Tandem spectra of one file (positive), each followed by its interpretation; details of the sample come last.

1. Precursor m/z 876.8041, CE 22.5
strong (>30%): 577.5182 [C37H69O4+] 603.5349 [C39H71O4+]
medium (5-30%): 74.9050 207.1579 [C10H23O4+] 265.2515 [C18H33O+] 313.7342 661.5506 794.3675
Assignment: triacylglycerol; TG 52:2; C55H102O6; [M+NH4]+. Observed at 15.6 min.

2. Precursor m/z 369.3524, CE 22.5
strong (>30%): 369.3512 [precursor]
medium (5-30%): 81.0699 [C6H9+] 135.1169 [C10H15+] 147.1167 [C11H15+] 149.1325 [C11H17+] 161.1324 [C12H17+] 175.1484 [C13H19+]
weak (<5%): 95.0857 [C7H11+] 102.1280 109.1014 [C8H13+] 111.1167 [C8H15+] 115.0594 121.1004 [C9H13+] 163.1480 [C12H19+] 189.1644 [C14H21+] 201.1645 [C15H21+] 203.1803 [C15H23+] 215.1790 [C16H23+] 233.2263 [C17H29+] 243.2108 [C18H27+] 247.2422 [C18H31+] 287.2724 [C21H35+]
Assignment: Composition C27H45+; not identified further. Likely class: Steroids and steroid derivatives. Observed at 15.7 min.

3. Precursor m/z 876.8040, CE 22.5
strong (>30%): 577.5193 [C37H69O4+]
medium (5-30%): 84.9024 120.1260 151.0688 230.1544 [C15H20NO+] 235.2032 603.5314 [C39H71O4+]
Assignment: Lipid: TG 52:2 (C55H102O6, [M+NH4]+). Observed at 15.8 min.

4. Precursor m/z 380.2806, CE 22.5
strong (>30%): 102.1278 [C6H16N+]
Assignment: Composition C22H38NO4+; not identified further. Observed at 16.0 min.

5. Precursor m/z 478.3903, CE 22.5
strong (>30%): 88.1122 [C5H14N+]
Assignment: Composition C29H52NO4+; not identified further. Observed at 18.2 min.

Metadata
Species: Homo sapiens
Acquired on: Thermo Q Exactive Orbitrap
Material: HepG2 cells
Strain: HepG2
Time: 24 h
Method: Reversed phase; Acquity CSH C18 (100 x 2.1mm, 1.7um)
Treatment: desaturase inhibitor
Sample metadata: variable: SDC_i
Dataset: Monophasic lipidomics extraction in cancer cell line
